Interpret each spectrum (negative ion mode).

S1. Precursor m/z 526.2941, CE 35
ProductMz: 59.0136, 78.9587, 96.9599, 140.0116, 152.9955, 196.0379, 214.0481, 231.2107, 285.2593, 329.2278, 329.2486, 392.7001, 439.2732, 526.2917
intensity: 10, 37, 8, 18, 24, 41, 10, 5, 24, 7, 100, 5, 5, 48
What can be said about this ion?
lysophosphatidylethanolamine; LPE 22:5; C27H46NO7P; [M-H]-. Eluted at 11.3 min.
Fragment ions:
- m/z 526.2917 precursor
- m/z 329.2486 C22H33O2-
- m/z 329.2278 C25H29-
- m/z 231.2107 C17H27-
- m/z 214.0481 C5H13NO6P-
- m/z 196.0379 C5H11NO5P-
- m/z 152.9955 C3H6O5P-
- m/z 140.0116 C2H7NO4P-
- m/z 78.9587 O3P-
- m/z 59.0136 C2H3O2-

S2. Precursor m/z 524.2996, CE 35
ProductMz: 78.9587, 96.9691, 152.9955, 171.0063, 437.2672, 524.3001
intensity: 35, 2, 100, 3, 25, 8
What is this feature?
The ion is C24H47NO9P-. Likely class: Glycerophospholipids. Eluted at 11.3 min.
Fragment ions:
- m/z 524.3001 precursor
- m/z 437.2672 C21H42O7P-
- m/z 152.9955 C3H6O5P-
- m/z 78.9587 O3P-

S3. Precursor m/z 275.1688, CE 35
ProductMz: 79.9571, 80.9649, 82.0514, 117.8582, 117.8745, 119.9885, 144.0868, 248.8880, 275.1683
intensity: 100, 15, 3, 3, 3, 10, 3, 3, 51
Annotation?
C14H27O3S-; most likely C14H28O3S as [M-H]-. No structure assigned. Likely class: Organic sulfonic acids and derivatives. Eluted at 11.1 min.
Ranked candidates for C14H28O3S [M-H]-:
- 44% tetradec-1-ene-1-sulfonic acid, CCCCCCCCCCCCC=CS(=O)(=O)O
- 56% other
Fragment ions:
- m/z 275.1683 precursor
- m/z 80.9649 HO3S-

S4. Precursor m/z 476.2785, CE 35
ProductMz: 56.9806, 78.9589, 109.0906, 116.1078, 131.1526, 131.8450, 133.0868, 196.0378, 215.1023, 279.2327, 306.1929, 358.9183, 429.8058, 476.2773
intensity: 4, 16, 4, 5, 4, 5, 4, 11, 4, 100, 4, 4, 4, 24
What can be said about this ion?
Level 3: LPE 18:2 | C23H44NO7P | [M-H]-. The chain is known only by its carbons and double bonds. Eluted at 11.1 min.
Fragment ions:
- m/z 476.2773 precursor
- m/z 279.2327 C18H31O2-
- m/z 196.0378 C5H11NO5P-
- m/z 133.0868 C6H13O3-
- m/z 116.1078 C6H14NO-
- m/z 78.9589 O3P-

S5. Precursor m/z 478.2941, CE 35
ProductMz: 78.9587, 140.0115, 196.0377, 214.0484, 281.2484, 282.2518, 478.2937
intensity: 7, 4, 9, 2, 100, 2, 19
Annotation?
Lipid: LPE 18:1 (C23H46NO7P, [M-H]-). Eluted at 11.2 min.
Fragment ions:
- m/z 478.2937 precursor
- m/z 281.2484 C18H33O2-
- m/z 196.0377 C5H11NO5P-
- m/z 78.9587 O3P-

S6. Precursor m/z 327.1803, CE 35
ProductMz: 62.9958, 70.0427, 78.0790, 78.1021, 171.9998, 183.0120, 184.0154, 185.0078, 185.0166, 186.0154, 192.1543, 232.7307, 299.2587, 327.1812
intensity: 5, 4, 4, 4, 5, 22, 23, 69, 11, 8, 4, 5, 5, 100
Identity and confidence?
Unassigned. Eluted at 11.2 min.

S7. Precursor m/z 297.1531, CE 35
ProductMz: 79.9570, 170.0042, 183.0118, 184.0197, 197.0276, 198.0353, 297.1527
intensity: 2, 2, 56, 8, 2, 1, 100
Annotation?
C16H25O3S-; most likely C16H26O3S as [M-H]-. No structure assigned. Likely class: Benzene and substituted derivatives. Eluted at 11.2 min.
Ranked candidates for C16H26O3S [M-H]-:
- 19% 4-decan-3-ylbenzenesulfonic acid, CCCCCCCC(CC)c1ccc(S(=O)(=O)O)cc1
- 7% 4-decan-2-ylbenzenesulfonic acid, CCCCCCCCC(C)c1ccc(S(=O)(=O)O)cc1
- 5% 4-decylbenzenesulfonic acid, CCCCCCCCCCc1ccc(S(=O)(=O)O)cc1
- 4% 4-decan-5-ylbenzenesulfonic acid, CCCCCC(CCCC)c1ccc(S(=O)(=O)O)cc1
- 4% C10-LAS, CCCCCCC(CCC)c1ccc(S(=O)(=O)O)cc1
- 61% other
Fragment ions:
- m/z 297.1527 precursor
- m/z 184.0197 C8H8O3S-•
- m/z 183.0118 C8H7O3S-

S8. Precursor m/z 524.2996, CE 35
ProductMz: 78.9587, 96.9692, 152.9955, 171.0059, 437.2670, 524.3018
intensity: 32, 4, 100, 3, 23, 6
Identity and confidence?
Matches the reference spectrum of LPS 18:0: C24H48NO9P, ion [M-H]-. Compound class: lysophosphatidylserine. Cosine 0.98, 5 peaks. Eluted at 11.1 min.
Fragment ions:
- m/z 524.3018 precursor
- m/z 437.2670 C21H42O7P-
- m/z 171.0059 C3H8O6P-
- m/z 152.9955 C3H6O5P-
- m/z 78.9587 O3P-

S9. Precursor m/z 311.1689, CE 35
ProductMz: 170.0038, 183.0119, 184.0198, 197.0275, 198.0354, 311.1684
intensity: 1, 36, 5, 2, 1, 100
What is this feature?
C17H27O3S-; most likely C17H28O3S as [M-H]-. No structure assigned. Likely class: Benzene and substituted derivatives. Eluted at 11.3 min.
Ranked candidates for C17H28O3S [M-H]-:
- 13% 4-undecan-3-ylbenzenesulfonic acid, CCCCCCCCC(CC)c1ccc(S(=O)(=O)O)cc1
- 11% 4-undecan-6-ylbenzenesulfonic acid, CCCCCC(CCCCC)c1ccc(S(=O)(=O)O)cc1
- 7% C11-LAS, CCCCCCC(CCCC)c1ccc(S(=O)(=O)O)cc1
- 7% 4-undecan-2-ylbenzenesulfonic acid, CCCCCCCCCC(C)c1ccc(S(=O)(=O)O)cc1
- 62% other
Fragment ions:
- m/z 311.1684 precursor
- m/z 197.0275 C9H9O3S-
- m/z 184.0198 C8H8O3S-•
- m/z 183.0119 C8H7O3S-

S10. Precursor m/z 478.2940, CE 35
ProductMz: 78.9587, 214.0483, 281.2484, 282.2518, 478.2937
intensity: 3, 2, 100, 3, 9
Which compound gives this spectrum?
Fragments are those of a lysophosphatidylethanolamine. Mass fits LPE 18:1, C23H46NO7P, as [M-H]-. Eluted at 11.2 min.
Fragment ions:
- m/z 478.2937 precursor
- m/z 281.2484 C18H33O2-

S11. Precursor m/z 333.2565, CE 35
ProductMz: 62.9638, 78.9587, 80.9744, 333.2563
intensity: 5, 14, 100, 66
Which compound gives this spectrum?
C18H38O3P-; most likely C18H39O3P as [M-H]-. No structure assigned. Eluted at 11.3 min.
Ranked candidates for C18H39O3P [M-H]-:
- 29% CCCCCCCCCCCCCCCCCCO[PH](=O)O
- 3% octadecan-3-yl dihydrogen phosphite, CCCCCCCCCCCCCCCC(CC)OP(O)O
- 3% CC(C)CCCCCCCCCCCCCCCOP(O)O (in silico)
- 65% other
Fragment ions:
- m/z 333.2563 precursor
- m/z 80.9744 H2O3P-
- m/z 78.9587 O3P-

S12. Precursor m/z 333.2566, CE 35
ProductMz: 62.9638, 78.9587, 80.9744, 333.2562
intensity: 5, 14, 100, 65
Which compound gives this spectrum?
C18H38O3P-; most likely C18H39O3P as [M-H]-. No structure assigned. Eluted at 11.1 min.
Ranked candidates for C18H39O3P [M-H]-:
- 29% CCCCCCCCCCCCCCCCCCO[PH](=O)O
- 3% octadecan-3-yl dihydrogen phosphite, CCCCCCCCCCCCCCCC(CC)OP(O)O
- 3% CC(C)CCCCCCCCCCCCCCCOP(O)O (in silico)
- 65% other
Fragment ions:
- m/z 333.2562 precursor
- m/z 80.9744 H2O3P-
- m/z 78.9587 O3P-

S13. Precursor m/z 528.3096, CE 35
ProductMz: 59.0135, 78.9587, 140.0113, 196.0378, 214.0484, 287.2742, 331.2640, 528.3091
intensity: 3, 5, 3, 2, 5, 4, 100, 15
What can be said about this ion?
LPE 22:4, C27H48NO7P, [M-H]-; lysophosphatidylethanolamine by its class-specific fragments. Eluted at 11.3 min.
Fragment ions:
- m/z 528.3091 precursor
- m/z 331.2640 C22H35O2-
- m/z 214.0484 C5H13NO6P-
- m/z 78.9587 O3P-

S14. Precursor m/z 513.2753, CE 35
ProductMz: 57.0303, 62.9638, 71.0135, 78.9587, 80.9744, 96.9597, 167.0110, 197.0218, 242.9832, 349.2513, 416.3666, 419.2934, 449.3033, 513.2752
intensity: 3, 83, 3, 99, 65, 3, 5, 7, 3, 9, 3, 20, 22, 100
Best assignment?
Precursor ion composition C23H47O8P2-; no structure assigned. Eluted at 11.3 min.
Fragment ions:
- m/z 513.2752 precursor
- m/z 419.2934 C22H44O5P-
- m/z 349.2513 C18H38O4P-
- m/z 167.0110 C4H8O5P-
- m/z 80.9744 H2O3P-
- m/z 78.9587 O3P-

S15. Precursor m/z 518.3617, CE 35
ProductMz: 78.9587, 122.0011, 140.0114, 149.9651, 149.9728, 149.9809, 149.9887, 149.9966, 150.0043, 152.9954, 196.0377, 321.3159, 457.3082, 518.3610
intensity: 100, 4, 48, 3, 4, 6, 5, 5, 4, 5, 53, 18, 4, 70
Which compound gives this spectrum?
The ion is C27H53NO6P-. Likely class: Glycerophospholipids. Eluted at 11.2 min.
Fragment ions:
- m/z 518.3610 precursor
- m/z 457.3082 C25H46O5P-
- m/z 321.3159 C22H41O-
- m/z 196.0377 C5H11NO5P-
- m/z 152.9954 C3H6O5P-
- m/z 149.9966 C3H5NO4P-
- m/z 140.0114 C2H7NO4P-
- m/z 78.9587 O3P-

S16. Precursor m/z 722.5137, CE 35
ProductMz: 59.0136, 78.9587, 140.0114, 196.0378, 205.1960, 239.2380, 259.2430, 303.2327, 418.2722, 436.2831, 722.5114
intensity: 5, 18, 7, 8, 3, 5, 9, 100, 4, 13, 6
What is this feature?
C41H73NO7P-; most likely C41H74NO7P as [M-H]-. No structure assigned. Likely class: Glycerophospholipids. Eluted at 11.1 min.
Fragment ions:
- m/z 722.5114 precursor
- m/z 436.2831 C21H43NO6P-
- m/z 418.2722 C21H41NO5P-
- m/z 303.2327 C20H31O2-
- m/z 259.2430 C19H31-
- m/z 239.2380 C16H31O-
- m/z 196.0378 C5H11NO5P-
- m/z 140.0114 C2H7NO4P-
- m/z 78.9587 O3P-
- m/z 59.0136 C2H3O2-

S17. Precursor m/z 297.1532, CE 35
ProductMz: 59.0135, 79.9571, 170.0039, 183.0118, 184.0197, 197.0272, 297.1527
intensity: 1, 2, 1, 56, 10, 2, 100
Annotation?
C16H25O3S-; most likely C16H26O3S as [M-H]-. No structure assigned. Likely class: Benzene and substituted derivatives. Eluted at 11.3 min.
Ranked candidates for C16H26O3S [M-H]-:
- 19% 4-decan-3-ylbenzenesulfonic acid, CCCCCCCC(CC)c1ccc(S(=O)(=O)O)cc1
- 7% 4-decan-2-ylbenzenesulfonic acid, CCCCCCCCC(C)c1ccc(S(=O)(=O)O)cc1
- 5% 4-decylbenzenesulfonic acid, CCCCCCCCCCc1ccc(S(=O)(=O)O)cc1
- 4% 4-decan-5-ylbenzenesulfonic acid, CCCCCC(CCCC)c1ccc(S(=O)(=O)O)cc1
- 4% C10-LAS, CCCCCCC(CCC)c1ccc(S(=O)(=O)O)cc1
- 61% other
Fragment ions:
- m/z 297.1527 precursor
- m/z 184.0197 C8H8O3S-•
- m/z 183.0118 C8H7O3S-

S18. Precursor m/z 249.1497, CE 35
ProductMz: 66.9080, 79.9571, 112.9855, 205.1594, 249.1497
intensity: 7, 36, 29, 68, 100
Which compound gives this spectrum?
C15H21O3-; most likely C15H22O3 as [M-H]-. No structure assigned. Eluted at 11.1 min.
Ranked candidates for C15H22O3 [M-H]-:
- 24% 3,5-Di-Tert-Butyl-4-Hydroxybenzoic Acid, CC(C)(C)c1cc(C(=O)O)cc(C(C)(C)C)c1O
- 6% 3,5-ditert-butyl-2-hydroxybenzoic acid, CC(C)(C)c1cc(C(=O)O)c(O)c(C(C)(C)C)c1
- 70% other
Fragment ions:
- m/z 249.1497 precursor
- m/z 205.1594 C14H21O-

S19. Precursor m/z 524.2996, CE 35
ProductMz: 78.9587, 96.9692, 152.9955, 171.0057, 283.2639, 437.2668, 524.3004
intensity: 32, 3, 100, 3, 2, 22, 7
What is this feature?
C24H48NO9P, seen as [M-H]-: LPS 18:0. Belongs to lysophosphatidylserine. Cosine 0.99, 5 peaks. Eluted at 11.2 min.
Fragment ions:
- m/z 524.3004 precursor
- m/z 437.2668 C21H42O7P-
- m/z 283.2639 C18H35O2-
- m/z 171.0057 C3H8O6P-
- m/z 152.9955 C3H6O5P-
- m/z 78.9587 O3P-

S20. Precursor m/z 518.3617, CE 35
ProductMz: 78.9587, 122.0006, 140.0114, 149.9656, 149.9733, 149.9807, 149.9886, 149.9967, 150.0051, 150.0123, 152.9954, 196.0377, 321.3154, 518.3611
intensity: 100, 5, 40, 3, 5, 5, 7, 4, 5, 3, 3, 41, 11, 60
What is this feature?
The ion is C27H53NO6P-. Likely class: Glycerophospholipids. Eluted at 11.3 min.
Fragment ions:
- m/z 518.3611 precursor
- m/z 321.3154 C22H41O-
- m/z 196.0377 C5H11NO5P-
- m/z 140.0114 C2H7NO4P-
- m/z 122.0006 C2H5NO3P-
- m/z 78.9587 O3P-

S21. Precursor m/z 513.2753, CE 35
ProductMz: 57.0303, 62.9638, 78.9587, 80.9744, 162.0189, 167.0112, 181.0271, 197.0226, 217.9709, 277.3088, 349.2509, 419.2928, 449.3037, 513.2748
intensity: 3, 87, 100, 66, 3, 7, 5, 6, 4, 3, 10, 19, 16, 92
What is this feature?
Unknown. Eluted at 11.3 min.

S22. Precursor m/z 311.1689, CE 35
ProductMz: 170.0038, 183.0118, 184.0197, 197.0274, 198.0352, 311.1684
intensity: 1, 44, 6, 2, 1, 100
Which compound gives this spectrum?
C17H27O3S-; most likely C17H28O3S as [M-H]-. No structure assigned. Likely class: Benzene and substituted derivatives. Eluted at 11.2 min.
Ranked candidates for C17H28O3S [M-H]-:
- 13% 4-undecan-3-ylbenzenesulfonic acid, CCCCCCCCC(CC)c1ccc(S(=O)(=O)O)cc1
- 11% 4-undecan-6-ylbenzenesulfonic acid, CCCCCC(CCCCC)c1ccc(S(=O)(=O)O)cc1
- 7% C11-LAS, CCCCCCC(CCCC)c1ccc(S(=O)(=O)O)cc1
- 7% 4-undecan-2-ylbenzenesulfonic acid, CCCCCCCCCC(C)c1ccc(S(=O)(=O)O)cc1
- 62% other
Fragment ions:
- m/z 311.1684 precursor
- m/z 197.0274 C9H9O3S-
- m/z 184.0197 C8H8O3S-•
- m/z 183.0118 C8H7O3S-

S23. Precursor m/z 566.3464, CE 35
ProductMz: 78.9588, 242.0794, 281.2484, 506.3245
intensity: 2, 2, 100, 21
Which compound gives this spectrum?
[M+HCOO]- of LPC 18:1, C26H52NO7P (rule-based lipid annotation). Eluted at 11.1 min.
Fragment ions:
- m/z 506.3245 C25H49NO7P-
- m/z 281.2484 C18H33O2-

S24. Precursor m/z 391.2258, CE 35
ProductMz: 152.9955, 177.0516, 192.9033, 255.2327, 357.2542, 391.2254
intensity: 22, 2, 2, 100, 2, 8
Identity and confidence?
C19H36O6P-; most likely C19H37O6P as [M-H]-. No structure assigned. Likely class: Glycerophospholipids. Eluted at 11.3 min.
Ranked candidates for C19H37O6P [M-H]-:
- 46% CPA(16:0/0:0), CCCCCCCCCCCCCCCC(=O)OCC1COP(=O)(O)O1
- 54% other
Fragment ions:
- m/z 391.2254 precursor
- m/z 255.2327 C16H31O2-
- m/z 152.9955 C3H6O5P-

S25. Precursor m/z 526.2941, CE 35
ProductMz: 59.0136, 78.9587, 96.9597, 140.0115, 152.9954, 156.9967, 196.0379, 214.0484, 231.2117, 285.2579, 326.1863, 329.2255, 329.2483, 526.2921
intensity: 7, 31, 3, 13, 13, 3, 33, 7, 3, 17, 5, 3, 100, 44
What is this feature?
Fragments are those of a lysophosphatidylethanolamine. Mass fits LPE 22:5, C27H46NO7P, as [M-H]-. Eluted at 11.2 min.
Fragment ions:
- m/z 526.2921 precursor
- m/z 329.2483 C22H33O2-
- m/z 285.2579 C21H33-
- m/z 214.0484 C5H13NO6P-
- m/z 196.0379 C5H11NO5P-
- m/z 152.9954 C3H6O5P-
- m/z 140.0115 C2H7NO4P-
- m/z 78.9587 O3P-
- m/z 59.0136 C2H3O2-

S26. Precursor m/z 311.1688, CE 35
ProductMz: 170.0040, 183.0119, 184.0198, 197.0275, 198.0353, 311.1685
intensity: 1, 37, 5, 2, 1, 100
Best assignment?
C17H27O3S-; most likely C17H28O3S as [M-H]-. No structure assigned. Likely class: Benzene and substituted derivatives. Eluted at 11.1 min.
Ranked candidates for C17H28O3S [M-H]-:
- 13% 4-undecan-3-ylbenzenesulfonic acid, CCCCCCCCC(CC)c1ccc(S(=O)(=O)O)cc1
- 11% 4-undecan-6-ylbenzenesulfonic acid, CCCCCC(CCCCC)c1ccc(S(=O)(=O)O)cc1
- 7% C11-LAS, CCCCCCC(CCCC)c1ccc(S(=O)(=O)O)cc1
- 7% 4-undecan-2-ylbenzenesulfonic acid, CCCCCCCCCC(C)c1ccc(S(=O)(=O)O)cc1
- 62% other
Fragment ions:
- m/z 311.1685 precursor
- m/z 197.0275 C9H9O3S-
- m/z 184.0198 C8H8O3S-•
- m/z 183.0119 C8H7O3S-

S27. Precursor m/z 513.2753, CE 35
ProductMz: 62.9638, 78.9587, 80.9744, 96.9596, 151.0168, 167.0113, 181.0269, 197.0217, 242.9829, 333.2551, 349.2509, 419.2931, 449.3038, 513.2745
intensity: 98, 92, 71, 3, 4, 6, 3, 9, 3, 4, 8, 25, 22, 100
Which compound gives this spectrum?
Formula only (level 4): ion C23H47O8P2-; adduct uncertain. Eluted at 11.1 min.
Fragment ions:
- m/z 513.2745 precursor
- m/z 419.2931 C22H44O5P-
- m/z 349.2509 C18H38O4P-
- m/z 167.0113 C4H8O5P-
- m/z 151.0168 C4H8O4P-
- m/z 80.9744 H2O3P-
- m/z 78.9587 O3P-

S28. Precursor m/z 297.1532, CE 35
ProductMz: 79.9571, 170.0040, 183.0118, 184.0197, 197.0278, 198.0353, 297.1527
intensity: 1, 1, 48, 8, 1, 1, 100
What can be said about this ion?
C16H25O3S-; most likely C16H26O3S as [M-H]-. No structure assigned. Likely class: Benzene and substituted derivatives. Eluted at 11.2 min.
Ranked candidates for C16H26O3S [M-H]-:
- 19% 4-decan-3-ylbenzenesulfonic acid, CCCCCCCC(CC)c1ccc(S(=O)(=O)O)cc1
- 7% 4-decan-2-ylbenzenesulfonic acid, CCCCCCCCC(C)c1ccc(S(=O)(=O)O)cc1
- 5% 4-decylbenzenesulfonic acid, CCCCCCCCCCc1ccc(S(=O)(=O)O)cc1
- 4% 4-decan-5-ylbenzenesulfonic acid, CCCCCC(CCCC)c1ccc(S(=O)(=O)O)cc1
- 4% C10-LAS, CCCCCCC(CCC)c1ccc(S(=O)(=O)O)cc1
- 61% other
Fragment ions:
- m/z 297.1527 precursor
- m/z 184.0197 C8H8O3S-•
- m/z 183.0118 C8H7O3S-

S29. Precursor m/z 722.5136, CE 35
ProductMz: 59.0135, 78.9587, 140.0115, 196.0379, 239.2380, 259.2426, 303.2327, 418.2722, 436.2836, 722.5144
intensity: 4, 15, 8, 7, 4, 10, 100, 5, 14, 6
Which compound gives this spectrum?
C41H73NO7P-; most likely C41H74NO7P as [M-H]-. No structure assigned. Likely class: Glycerophospholipids. Eluted at 11.3 min.
Fragment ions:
- m/z 722.5144 precursor
- m/z 436.2836 C21H43NO6P-
- m/z 418.2722 C21H41NO5P-
- m/z 303.2327 C20H31O2-
- m/z 259.2426 C19H31-
- m/z 239.2380 C16H31O-
- m/z 196.0379 C5H11NO5P-
- m/z 140.0115 C2H7NO4P-
- m/z 78.9587 O3P-

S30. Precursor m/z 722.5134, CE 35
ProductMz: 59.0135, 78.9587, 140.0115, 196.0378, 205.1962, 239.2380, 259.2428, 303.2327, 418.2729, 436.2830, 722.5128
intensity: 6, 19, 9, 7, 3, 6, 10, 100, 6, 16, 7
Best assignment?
C41H73NO7P-; most likely C41H74NO7P as [M-H]-. No structure assigned. Likely class: Glycerophospholipids. Eluted at 11.2 min.
Fragment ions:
- m/z 722.5128 precursor
- m/z 436.2830 C21H43NO6P-
- m/z 418.2729 C21H41NO5P-
- m/z 303.2327 C20H31O2-
- m/z 259.2428 C19H31-
- m/z 239.2380 C16H31O-
- m/z 196.0378 C5H11NO5P-
- m/z 140.0115 C2H7NO4P-
- m/z 78.9587 O3P-
- m/z 59.0135 C2H3O2-

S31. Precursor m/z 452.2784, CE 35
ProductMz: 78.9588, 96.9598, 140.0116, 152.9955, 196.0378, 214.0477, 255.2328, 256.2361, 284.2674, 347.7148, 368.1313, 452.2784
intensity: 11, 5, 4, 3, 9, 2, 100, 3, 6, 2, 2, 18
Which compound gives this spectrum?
lysophosphatidylethanolamine; LPE 16:0; C21H44NO7P; [M-H]-. Eluted at 11.3 min.
Fragment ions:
- m/z 452.2784 precursor
- m/z 255.2328 C16H31O2-
- m/z 196.0378 C5H11NO5P-
- m/z 140.0116 C2H7NO4P-
- m/z 78.9588 O3P-

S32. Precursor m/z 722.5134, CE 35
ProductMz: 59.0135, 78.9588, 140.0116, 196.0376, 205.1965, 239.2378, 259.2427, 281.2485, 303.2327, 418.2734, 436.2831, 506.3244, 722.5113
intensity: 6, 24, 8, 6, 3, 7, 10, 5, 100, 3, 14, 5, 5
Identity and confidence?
C41H73NO7P-; most likely C41H74NO7P as [M-H]-. No structure assigned. Likely class: Glycerophospholipids. Eluted at 11.3 min.
Fragment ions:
- m/z 722.5113 precursor
- m/z 506.3244 C25H49NO7P-
- m/z 436.2831 C21H43NO6P-
- m/z 303.2327 C20H31O2-
- m/z 281.2485 C18H33O2-
- m/z 259.2427 C19H31-
- m/z 239.2378 C16H31O-
- m/z 196.0376 C5H11NO5P-
- m/z 140.0116 C2H7NO4P-
- m/z 78.9588 O3P-
- m/z 59.0135 C2H3O2-

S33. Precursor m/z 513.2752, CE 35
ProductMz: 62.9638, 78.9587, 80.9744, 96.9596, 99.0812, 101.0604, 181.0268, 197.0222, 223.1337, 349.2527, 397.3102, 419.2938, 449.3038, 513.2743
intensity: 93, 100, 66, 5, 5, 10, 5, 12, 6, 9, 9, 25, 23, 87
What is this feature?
Unassigned. Eluted at 11.2 min.

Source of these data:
Organism: Homo sapiens
Acquired on: Thermo Fusion Tribrid Orbitrap
Study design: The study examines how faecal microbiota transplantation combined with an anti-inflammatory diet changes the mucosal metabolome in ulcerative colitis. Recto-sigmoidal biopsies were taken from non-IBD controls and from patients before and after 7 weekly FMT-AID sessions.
Clinical group: ulcerative colitis
Treatment: before FMT-AID
Material: colon biopsy
Sample: chromatography: Reversed phase; ACQUITY UPLC CSH C18 (100 x 1 mm, 1.7 um); sample source: Biopsy
Project: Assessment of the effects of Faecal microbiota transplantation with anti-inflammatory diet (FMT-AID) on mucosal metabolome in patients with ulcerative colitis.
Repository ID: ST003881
